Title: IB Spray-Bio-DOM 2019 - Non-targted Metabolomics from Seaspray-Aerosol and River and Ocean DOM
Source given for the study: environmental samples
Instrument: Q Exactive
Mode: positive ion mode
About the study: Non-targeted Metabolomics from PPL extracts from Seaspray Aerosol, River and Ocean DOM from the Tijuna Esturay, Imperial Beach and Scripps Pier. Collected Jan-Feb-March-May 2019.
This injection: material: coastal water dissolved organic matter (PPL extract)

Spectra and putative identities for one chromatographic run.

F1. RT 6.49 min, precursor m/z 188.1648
{"data": [[83.0858, 2], [85.0650, 1], [109.1014, 24, "C8H13+ (C2H9NO2 lost)"], [110.0604, 1], [127.1120, 66, "C8H15O+ (C2H7NO lost)"], [146.0602, 2], [160.0759, 2], [170.0599, 2], [170.1543, 31, "C10H20NO+ (H2O lost)"], [171.1383, 100, "C10H19O2+ (NH3 lost)"], [188.1649, 38, "C10H22NO2+ precursor"]]}
Composition C10H22NO2+; not identified further. Estimated probability 1.00.

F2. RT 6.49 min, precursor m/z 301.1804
{"data": [[97.0649, 27, "C6H9O+"], [105.0700, 12, "C8H9+"], [107.0856, 11, "C8H11+"], [121.0649, 100, "C8H9O+"], [135.0805, 30, "C9H11O+"], [147.0805, 51, "C10H11O+"], [149.0962, 44, "C10H13O+"], [157.1014, 12, "C12H13+"], [159.0806, 10, "C11H11O+"], [161.0962, 12, "C11H13O+"], [163.1118, 14, "C11H15O+"], [171.0805, 10, "C12H11O+"], [173.0962, 44, "C12H13O+"], [187.1119, 20, "C13H15O+"], [201.1275, 12, "C14H17O+"], [265.1591, 31, "C19H21O+ (2 H2O lost)"], [283.1696, 70, "C19H23O2+ (H2O lost)"], [301.1796, 28, "C19H25O3+ precursor"]]}
C19H25O3+; most likely C19H24O3 as [M+H]+. No structure assigned. Estimated probability 0.98.
Structure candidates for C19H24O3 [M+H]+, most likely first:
  CC12C=CC(=O)C=C1CCC1C2C(O)CC2(C)C(=O)CCC12, p=15%
  CC12C=CC(=O)CC1=CC(O)C1C2CCC2(C)C(=O)CCC12, p=4%
  CC12C=CC(=O)C=C1CCC1C2CC(O)C2(C)C(=O)CCC12, p=3%
  14-Hydroxyandrosta-1,4-diene-3,17-dione, CC12C=CC(=O)C=C1CCC1C2CCC2(C)C(=O)CCC12O, p=3%
  something else, p=75%

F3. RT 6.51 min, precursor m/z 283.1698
{"data": [[83.0494, 20, "C5H7O+"], [97.0650, 37, "C6H9O+"], [105.0701, 18, "C8H9+"], [107.0857, 18, "C8H11+"], [121.0650, 47, "C8H9O+"], [125.0963, 52, "C8H13O+"], [135.0807, 22, "C9H11O+"], [145.1015, 19, "C11H13+"], [147.0807, 75, "C10H11O+"], [149.0964, 37, "C10H13O+"], [173.0965, 55, "C12H13O+"], [187.1121, 39, "C13H15O+ (C6H8O lost)"], [201.1277, 28, "C14H17O+ (C5H6O lost)"], [205.1227, 18, "C13H17O2+ (C6H6 lost)"], [219.1384, 25, "C14H19O2+ (C5H4 lost)"], [247.1336, 18], [265.1634, 25], [283.1702, 100, "C19H23O2+ precursor"]]}
Composition C19H23O2+; not identified further. Estimated probability 1.00.
Structure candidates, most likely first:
  Androsta-1, 4, 6-triene-3, 17-dione, CC12C=CC(=O)C=C1C=CC1C2CCC2(C)C(=O)CCC12 as [M+H]+, p=7%
  Testolactone, CC12CCC3C(CCC4=CC(=O)C=CC43C)C1CCC(=O)O2 as [M+H-H2O]+, p=5%
  something else, p=88%

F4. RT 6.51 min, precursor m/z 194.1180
{"data": [[81.0702, 3, "C6H9+"], [93.0700, 4, "C7H9+"], [95.0857, 3, "C7H11+ (C4H5NO2 lost)"], [96.0810, 4, "C6H10N+ (C5H6O2 lost)"], [97.1014, 26, "C7H13+ (C4H3NO2 lost)"], [98.0602, 18, "C5H8NO+ (C6H8O lost)"], [107.0857, 5, "C8H11+ (C3H5NO2 lost)"], [109.0650, 4, "C7H9O+ (C4H7NO lost)"], [110.0603, 4, "C6H8NO+ (C5H8O lost)"], [121.1014, 5, "C9H13+ (C2H3NO2 lost)"], [123.1170, 2], [124.0760, 5, "C7H10NO+ (C4H6O lost)"], [124.1123, 35, "C8H14N+ (C3H2O2 lost)"], [138.1280, 60, "C9H16N+ (C2O2 lost)"], [148.1113, 3], [152.1073, 27, "C9H14NO+ (C2H2O lost)"], [166.1229, 50, "C10H16NO+ (CO lost)"], [194.1178, 100, "C11H16NO2+ precursor"]]}
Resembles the [M+H-H2O]+ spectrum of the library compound (CC1(C)C2CCC1(C(=O)O)C(=O)C2, m/z 165.0910); the precursor differs by +CH3N. That gives C11H16NO2+. The formula is firmer than the structure.

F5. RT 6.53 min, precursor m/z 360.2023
{"data": [[81.0701, 2], [85.0287, 3], [87.0443, 17, "C4H7O2+"], [89.0599, 6, "C4H9O2+"], [91.0545, 100, "C7H7+"], [95.0857, 2], [99.0443, 2], [103.0392, 11, "C4H7O3+"], [103.0756, 5, "C5H11O2+"], [107.0706, 3], [119.0706, 3], [131.0706, 10, "C6H11O3+"], [133.0862, 8], [147.0656, 3], [165.0763, 3], [175.0970, 2], [257.2315, 2], [343.1761, 6, "C17H27O7+ (NH3 lost)"]]}
C17H30NO7+; most likely C17H26O7 as [M+NH4]+. No structure assigned. Estimated probability 0.98.
Structure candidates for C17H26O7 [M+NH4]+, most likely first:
  O=C(COCCOCCOCCOCCO)OCc1ccccc1, p=11%
  O=C(O)COCCOCCOCCOCCOCc1ccccc1, p=8%
  something else, p=81%

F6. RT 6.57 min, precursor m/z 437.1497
{"data": [[99.0443, 5], [127.0503, 5], [180.0812, 9, "C13H10N+"], [185.0482, 5, "C8H10ClN2O+"], [190.0656, 4, "C14H8N+"], [192.0818, 10, "C14H10N+"], [206.0843, 7], [207.0921, 100, "C14H11N2+"], [235.0981, 11, "C14H11N4+"], [254.1754, 14], [258.1035, 7, "C17H12N3+"], [295.1099, 4], [313.1451, 7, "C20H17N4+"], [333.0907, 9, "C19H14ClN4+"], [355.1554, 8, "C22H19N4O+ (H3ClN2O lost)"], [377.1270, 5], [391.1326, 20], [419.1401, 4]]}
Formula C22H21ClN6O2, ion [M+H]+. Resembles Losartan carboxylic acid (c1cccc(-c2ccc(Cn3c(CCCC)nc(Cl)c3C(=O)O)cc2)c1-c1nn[nH]n1) but not peak for peak; possibly an isomer.

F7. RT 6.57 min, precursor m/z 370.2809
{"data": [[83.0858, 13, "C6H11+"], [87.0443, 6, "C4H7O2+"], [89.0599, 100, "C4H9O2+"], [101.0963, 47, "C6H13O+"], [103.0756, 7, "C5H11O2+"], [117.0548, 4], [117.0912, 13, "C6H13O2+"], [131.1069, 4], [133.0862, 16], [142.1230, 3], [145.1226, 37, "C8H17O2+"], [147.1019, 4, "C7H15O3+"], [175.1334, 3], [177.1127, 5, "C8H17O4+"], [184.0643, 3], [189.1489, 35, "C10H21O3+"], [295.2124, 4, "C14H31O6+ (C3H9NO lost)"], [353.2542, 16, "C17H37O7+ (NH3 lost)"]]}
C17H40NO7+; most likely C17H36O7 as [M+NH4]+. No structure assigned. Estimated probability 0.99.

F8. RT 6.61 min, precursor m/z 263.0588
{"data": [[93.0701, 2], [119.0858, 2], [133.1015, 2], [143.0860, 2], [145.1015, 2], [157.1015, 2], [159.1172, 2], [171.1172, 3], [175.1120, 2], [199.1121, 2], [203.1068, 2], [210.0792, 13, "C13H10N2O+•"], [217.1230, 5], [217.1583, 2], [245.0482, 82, "C13H10ClN2O+ (H2O lost)"], [245.1176, 4], [245.1546, 3], [263.0588, 100, "C13H12ClN2O2+ precursor"]]}
[M+H]+ of C13H11ClN2O2: Clonixin, Cc1c(Cl)cccc1Nc1ncccc1C(=O)O, or an isomer much like it. Estimated probability 0.97.
Structure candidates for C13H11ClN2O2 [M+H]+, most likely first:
  Clonixin, Cc1c(Cl)cccc1Nc1ncccc1C(=O)O, p=50%
  something else, p=50%

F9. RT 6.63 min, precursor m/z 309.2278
{"data": [[81.0702, 8, "C6H9+"], [89.0599, 100, "C4H9O2+"], [93.0701, 7, "C7H9+"], [95.0857, 11, "C7H11+"], [103.0755, 11, "C5H11O2+"], [107.0858, 9, "C8H11+"], [115.1120, 42, "C7H15O+"], [119.0858, 10, "C9H11+"], [133.0862, 33], [141.0702, 34], [142.0736, 37], [159.1382, 7, "C9H19O2+"], [177.1127, 21, "C8H17O4+"], [195.1231, 25, "C8H19O5+"], [245.1544, 9], [273.1857, 10], [291.1602, 10], [291.1966, 17]]}
C15H33O6+; most likely C15H32O6 as [M+H]+. No structure assigned. Class: Organooxygen compounds. Estimated probability 0.99.
Structure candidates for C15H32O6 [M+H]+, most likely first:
  2-[2-[2-[2-(2-pentoxyethoxy)ethoxy]ethoxy]ethoxy]ethanol, CCCCCOCCOCCOCCOCCOCCO, p=8%
  CCC(C)COCCOCCOCCOCCOCCO, p=4%
  something else, p=88%

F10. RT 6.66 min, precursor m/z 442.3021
{"data": [[87.0443, 3], [89.0599, 4, "C4H9O2+"], [101.0600, 13, "C5H9O2+"], [103.0393, 8, "C4H7O3+"], [103.0757, 2], [115.0756, 5, "C6H11O2+"], [117.0549, 100, "C5H9O3+"], [117.0913, 33, "C6H13O2+"], [127.0756, 2], [131.0706, 29, "C6H11O3+"], [145.0863, 7, "C7H13O3+"], [169.1225, 2], [175.0972, 8, "C8H15O4+"], [175.1333, 11, "C9H19O3+"], [233.1390, 2], [233.1749, 3], [251.1492, 2], [425.2753, 3]]}
C20H44NO9+; most likely C20H40O9 as [M+NH4]+. No structure assigned. Estimated probability 0.98.

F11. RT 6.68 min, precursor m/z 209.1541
{"data": [[81.0702, 6, "C6H9+"], [93.0701, 6, "C7H9+"], [95.0857, 8, "C7H11+"], [107.0857, 21, "C8H11+"], [109.1014, 41, "C8H13+"], [121.1014, 15, "C9H13+ (C4H8O2 lost)"], [131.0857, 6, "C10H11+ (C3H10O2 lost)"], [133.1014, 8], [135.0806, 39, "C9H11O+ (C4H10O lost)"], [147.1171, 8, "C11H15+ (C2H6O2 lost)"], [149.0964, 9, "C10H13O+ (C3H8O lost)"], [149.1328, 11, "C11H17+ (C2H4O2 lost)"], [151.1120, 100, "C10H15O+ (C3H6O lost)"], [163.1120, 6, "C11H15O+ (C2H6O lost)"], [163.1484, 9, "C12H19+ (CH2O2 lost)"], [173.1327, 10, "C13H17+ (2 H2O lost)"], [191.1433, 79, "C13H19O+ (H2O lost)"], [209.1529, 14, "C13H21O2+ precursor"]]}
Composition C13H21O2+; not identified further. Estimated probability 1.00.

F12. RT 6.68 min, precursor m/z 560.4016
{"data": [[81.0702, 25, "C6H9+"], [83.0495, 100, "C5H7O+"], [87.0443, 32, "C4H7O2+"], [89.0599, 37, "C4H9O2+"], [99.0443, 10, "C5H7O2+"], [101.0599, 20, "C5H9O2+"], [103.0756, 16, "C5H11O2+"], [109.0651, 10, "C7H9O+"], [115.0756, 10, "C6H11O2+"], [117.0549, 34, "C5H9O3+"], [117.0912, 30, "C6H13O2+"], [127.0757, 79, "C7H11O2+"], [129.0913, 21, "C7H13O2+"], [133.0862, 19], [141.0913, 28, "C8H13O2+"], [147.1018, 10, "C7H15O3+"], [159.1020, 12, "C8H15O3+"], [543.3754, 10, "C26H55O11+ (NH3 lost)"]]}
C26H58NO11+; most likely C26H54O11 as [M+NH4]+. No structure assigned. Estimated probability 0.94.

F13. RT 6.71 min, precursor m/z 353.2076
{"data": [[83.0858, 1], [126.0915, 2], [136.0759, 11, "C8H10NO+"], [164.0708, 100, "C9H10NO2+"], [196.0970, 56, "C10H14NO3+"]]}
Ion formula probably C18H29N2O5+. Estimated probability 0.79.

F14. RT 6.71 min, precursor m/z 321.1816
{"data": [[95.0857, 10, "C7H11+"], [97.0650, 17, "C6H9O+"], [108.0446, 13, "C6H6NO+"], [122.0603, 36, "C7H8NO+"], [136.0761, 7, "C8H10NO+"], [138.0916, 34, "C8H12NO+"], [140.1072, 19, "C8H14NO+"], [150.0553, 69, "C8H8NO2+"], [152.0709, 9, "C8H10NO2+"], [164.0709, 29, "C9H10NO2+"], [230.1180, 17, "C14H16NO2+ (C3H9NO2 lost)"], [244.1336, 20, "C15H18NO2+ (C2H7NO2 lost)"], [257.1540, 7], [272.1286, 58, "C16H18NO3+ (CH7NO lost)"], [275.1644, 8], [289.1552, 100, "C16H21N2O3+ (CH4O lost)"], [303.1608, 12], [304.1548, 21, "C17H22NO4+ (NH3 lost)"]]}
Composition C17H25N2O4+; not identified further. Estimated probability 0.93.

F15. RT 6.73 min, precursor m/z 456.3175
{"data": [[85.0650, 2], [87.0443, 3], [89.0600, 2], [99.0806, 2], [101.0600, 2], [103.0393, 3], [103.0756, 10, "C5H11O2+"], [113.0599, 31, "C6H9O2+"], [115.0756, 7, "C6H11O2+"], [117.0549, 17, "C5H9O3+"], [117.0913, 28, "C6H13O2+"], [131.0706, 100, "C6H11O3+"], [171.1022, 3], [175.1333, 9, "C9H19O3+"], [183.1384, 2], [189.1126, 12, "C9H17O4+"], [247.1546, 8, "C12H23O5+"], [265.1654, 2]]}
C21H46NO9+; most likely C21H42O9 as [M+NH4]+. No structure assigned. Estimated probability 0.98.

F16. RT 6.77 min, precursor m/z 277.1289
{"data": [[87.0077, 1, "C3H3O3+"], [105.0183, 9, "C3H5O4+"], [111.0076, 1, "C5H3O3+"], [115.0390, 3, "C5H7O3+"], [129.0183, 11, "C5H5O4+"], [133.0496, 20, "C5H9O4+"], [139.0027, 4], [157.0148, 3], [157.0496, 100, "C7H9O4+"], [185.0445, 2], [203.0914, 4, "C9H15O5+ (C3H6O2 lost)"]]}
Putatively Triethyl citrate (C12H20O7, [M+H]+): CCOC(=O)CC(O)(CC(=O)OCC)C(=O)OCC

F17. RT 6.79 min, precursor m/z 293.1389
{"data": [[119.0857, 4], [161.0964, 5, "C11H13O+"], [187.0757, 6, "C12H11O2+"], [191.0705, 4, "C11H11O3+"], [203.0706, 10, "C12H11O3+ (C4H10O2 lost)"], [205.0863, 15, "C12H13O3+ (C4H8O2 lost)"], [215.0709, 19, "C13H11O3+ (C3H10O2 lost)"], [221.0814, 100, "C12H13O4+ (C4H8O lost)"], [229.1234, 8, "C15H17O2+ (CH2O2 + H2O lost)"], [231.1384, 8, "C15H19O2+ (CH2O3 lost)"], [233.0814, 69, "C13H13O4+ (C3H8O lost)"], [235.0970, 4], [239.1070, 4], [247.1339, 7, "C15H19O3+ (CH2O2 lost)"], [257.1178, 30, "C16H17O3+ (2 H2O lost)"], [275.1285, 98, "C16H19O4+ (H2O lost)"], [275.1628, 5], [293.1390, 27, "C16H21O5+ precursor"]]}
C16H21O5+; most likely C16H20O5 as [M+H]+. No structure assigned. Estimated probability 0.80.

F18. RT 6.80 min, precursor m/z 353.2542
{"data": [[81.0703, 9, "C6H9+"], [87.0444, 8, "C4H7O2+"], [89.0600, 100, "C4H9O2+"], [93.0701, 7, "C7H9+"], [95.0857, 9, "C7H11+"], [103.0757, 12, "C5H11O2+"], [107.0858, 10, "C8H11+"], [109.0651, 7, "C7H9O+"], [115.1121, 27, "C7H15O+"], [119.0859, 8, "C9H11+"], [121.1013, 8, "C9H13+"], [133.0863, 81], [145.1016, 7, "C11H13+"], [159.1175, 8, "C12H15+"], [159.1383, 8, "C9H19O2+"], [164.0709, 11], [239.1495, 20, "C10H23O6+"], [317.1758, 9]]}
C17H37O7+; most likely C17H36O7 as [M+H]+. No structure assigned. Estimated probability 0.99.

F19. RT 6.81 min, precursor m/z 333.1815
{"data": [[93.0700, 2], [95.0858, 3], [106.0654, 4, "C7H8N+"], [107.0858, 2], [119.0858, 2], [124.0760, 2], [148.0760, 43, "C9H10NO+"], [176.0712, 3], [180.1023, 100, "C10H14NO2+"], [194.0815, 8, "C10H12NO3+"], [208.0973, 28, "C11H14NO3+"], [231.1493, 2], [269.1544, 2], [273.1606, 12, "C16H21N2O2+ (C2H4O2 lost)"], [287.1655, 3], [301.1548, 7, "C17H21N2O3+ (CH4O lost)"], [305.1865, 2], [315.1603, 3]]}
C18H25N2O4+; most likely C18H24N2O4 as [M+H]+. No structure assigned. Estimated probability 0.94.

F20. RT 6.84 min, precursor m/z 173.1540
{"data": [[75.0445, 5, "C3H7O2+ (C7H14 lost)"], [81.0702, 10, "C6H9+ (C4H12O2 lost)"], [87.0444, 4, "C4H7O2+ (C6H14 lost)"], [95.0857, 7, "C7H11+ (C3H10O2 lost)"], [97.1013, 6, "C7H13+ (C3H8O2 lost)"], [99.0806, 10, "C6H11O+ (C4H10O lost)"], [100.0758, 10], [105.0701, 4], [109.1014, 4], [115.1120, 15, "C7H15O+ (C3H6O lost)"], [117.0704, 6], [117.0913, 100, "C6H13O2+ (C4H8 lost)"], [131.0858, 17], [145.0652, 5], [145.1016, 17], [150.0146, 5], [155.0858, 4], [173.1538, 19, "C10H21O2+ precursor"]]}
C10H21O2+; most likely C10H20O2 as [M+H]+. No structure assigned. Estimated probability 0.94.

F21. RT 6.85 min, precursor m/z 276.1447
{"data": [[81.0702, 2], [87.0443, 27, "C4H7O2+"], [120.0557, 2], [155.0706, 100, "C8H11O3+"], [163.1122, 2], [173.0814, 20, "C8H13O4+"], [191.0921, 3], [191.1074, 2], [209.1181, 2], [223.1334, 4], [230.1174, 2], [241.1076, 11, "C12H17O5+ (H2O + NH3 lost)"], [241.1437, 3], [258.1157, 3], [258.1514, 3], [258.1868, 2], [259.1183, 45, "C12H19O6+ (NH3 lost)"], [276.1414, 7, "C12H22NO6+ precursor"]]}
Composition C12H22NO6+; not identified further. Estimated probability 1.00.

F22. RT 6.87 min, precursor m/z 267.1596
{"data": [[95.0857, 33, "C7H11+"], [107.0858, 36, "C8H11+"], [119.0857, 41, "C9H11+"], [133.1015, 44], [147.1171, 35, "C11H15+"], [161.0965, 32, "C11H13O+"], [161.1327, 35, "C12H17+"], [163.0756, 42, "C10H11O2+"], [171.1171, 33, "C13H15+ (C2H8O4 lost)"], [189.1278, 67, "C13H17O+ (C2H6O3 lost)"], [203.1436, 42, "C14H19O+ (CH2O2 + H2O lost)"], [207.1381, 64, "C13H19O2+ (C2H4O2 lost)"], [217.1230, 42, "C14H17O2+ (CH6O2 lost)"], [221.1539, 38, "C14H21O2+ (CH2O2 lost)"], [231.1385, 48, "C15H19O2+ (2 H2O lost)"], [235.1332, 100, "C14H19O3+ (CH4O lost)"], [249.1487, 69, "C15H21O3+ (H2O lost)"], [267.1611, 44, "C15H23O4+ precursor"]]}
Composition C15H23O4+; not identified further. Estimated probability 1.00.

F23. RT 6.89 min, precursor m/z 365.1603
{"data": [[81.0702, 8, "C6H9+"], [87.0807, 7, "C5H11O+"], [93.0701, 7, "C7H9+"], [95.0858, 8, "C7H11+"], [97.0650, 6, "C6H9O+"], [107.0859, 7, "C8H11+"], [115.0757, 6, "C6H11O2+"], [119.0859, 8, "C9H11+"], [135.0808, 7, "C9H11O+"], [145.1016, 7, "C11H13+"], [180.1022, 11], [193.0136, 100, "C9H5O5+"], [279.0870, 31, "C14H15O6+ (C5H10O lost)"], [283.1703, 7], [301.1808, 11], [329.1751, 9], [347.1870, 10], [365.1588, 51, "C19H25O7+ precursor"]]}
Ion formula probably C19H25O7+. Estimated probability 0.72.

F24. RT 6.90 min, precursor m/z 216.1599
{"data": [[86.0603, 2], [86.0966, 90, "C5H12N+"], [128.1071, 80, "C7H14NO+ (C4H8O2 lost)"], [170.1178, 100, "C9H16NO2+ (C2H6O lost)"], [174.1491, 13, "C9H20NO2+ (C2H2O lost)"], [198.2217, 1], [216.1591, 3, "C11H22NO3+ precursor"]]}
Ethyl 3-(N-butylacetamido)propionate, CCCCN(CCC(=O)OCC)C(C)=O; C11H21NO3, [M+H]+. No standard was run. Estimated probability 0.96.
Structure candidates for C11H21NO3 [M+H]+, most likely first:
  Ethyl 3-(N-butylacetamido)propionate, CCCCN(CCC(=O)OCC)C(C)=O, p=96%
  something else, p=4%

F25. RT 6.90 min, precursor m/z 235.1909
{"data": [[87.0806, 9, "C5H11O+"], [97.1014, 8, "C7H13+"], [101.0599, 7, "C5H9O2+"], [101.0963, 7, "C6H13O+"], [103.0755, 100, "C5H11O2+"], [105.0701, 8, "C8H9+"], [115.1120, 56, "C7H15O+"], [119.0858, 10, "C9H11+"], [133.1014, 8], [147.1170, 6, "C11H15+ (CH12O4 lost)"], [159.1382, 24, "C9H19O2+ (C3H8O2 lost)"], [161.0964, 7], [161.1328, 8], [175.1119, 9], [175.1485, 6], [189.1276, 11], [217.1228, 9], [217.1588, 7]]}
C12H27O4+; most likely C12H26O4 as [M+H]+. No structure assigned. Class: Organooxygen compounds. Estimated probability 0.97.

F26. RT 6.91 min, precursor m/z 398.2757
{"data": [[85.0287, 7, "C4H5O2+"], [87.0443, 6, "C4H7O2+"], [89.0599, 8, "C4H9O2+"], [115.0755, 5, "C6H11O2+"], [117.0548, 97, "C5H9O3+"], [117.0912, 25, "C6H13O2+"], [131.0705, 100, "C6H11O3+"], [133.0862, 5], [135.0806, 4, "C9H11O+"], [145.0862, 21, "C7H13O3+"], [175.0962, 8, "C8H15O4+"], [175.1333, 9, "C9H19O3+"], [189.1119, 4, "C9H17O4+"], [298.1804, 4], [317.1712, 4], [345.1654, 4], [363.1771, 5], [381.2433, 5]]}
C18H40NO8+; most likely C18H36O8 as [M+NH4]+. No structure assigned. Estimated probability 0.94.

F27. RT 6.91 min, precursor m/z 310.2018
{"data": [[79.0546, 5, "C6H7+"], [81.0702, 2], [85.0287, 100, "C4H5O2+"], [93.0701, 6, "C7H9+"], [95.0855, 1], [105.0701, 2], [107.0493, 2], [107.0858, 2], [111.0440, 1], [121.1014, 12, "C9H13+"], [131.0858, 2], [144.1023, 3], [149.0964, 6, "C10H13O+"], [167.1069, 1], [251.1284, 6, "C14H19O4+ (C3H9N lost)"], [292.1600, 1], [292.1967, 2], [310.2038, 31, "C17H28NO4+ precursor"]]}
acylcarnitine; CAR 10:3; C17H27NO4; [M+H]+. The chain is known only by its carbons and double bonds.

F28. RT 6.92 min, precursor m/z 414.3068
{"data": [[87.0443, 7, "C4H7O2+"], [89.0599, 100, "C4H9O2+"], [97.1014, 2], [103.0755, 9, "C5H11O2+"], [107.0707, 2], [115.1120, 26, "C7H15O+"], [131.0705, 4], [133.0862, 70], [159.1383, 13, "C9H19O2+"], [175.0971, 2], [177.1125, 35, "C8H17O4+"], [195.1230, 2], [221.1387, 2], [239.1496, 2], [283.1758, 31, "C12H27O7+"], [323.2070, 2], [341.2177, 2], [397.2805, 14, "C19H41O8+ (NH3 lost)"]]}
C19H44NO8+; most likely C19H40O8 as [M+NH4]+. No structure assigned. Estimated probability 0.99.
Structure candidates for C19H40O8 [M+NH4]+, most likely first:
  CCCCOCC(C)OCCOCCOCCOCCOCCOCCO (in silico), p=9%
  CCCCOCCCOCCOCCOCCOCCOCCOCCO (in silico), p=7%
  something else, p=84%

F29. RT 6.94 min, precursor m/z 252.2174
{"data": [[87.0807, 7, "C5H11O+"], [89.0600, 3], [97.1015, 7, "C7H13+"], [101.0600, 4], [101.0964, 5, "C6H13O+"], [103.0756, 80, "C5H11O2+"], [115.1120, 100, "C7H15O+"], [117.0549, 37, "C5H9O3+"], [121.0862, 5, "C5H13O3+"], [145.1227, 4], [159.1384, 56, "C9H19O2+ (C3H11NO2 lost)"], [161.1177, 5], [179.0923, 3], [206.1561, 2], [217.1798, 4], [234.1539, 4], [235.1335, 3], [235.1910, 70, "C12H27O4+ (NH3 lost)"]]}
C12H30NO4+; most likely C12H26O4 as [M+NH4]+. No structure assigned. Estimated probability 0.98.
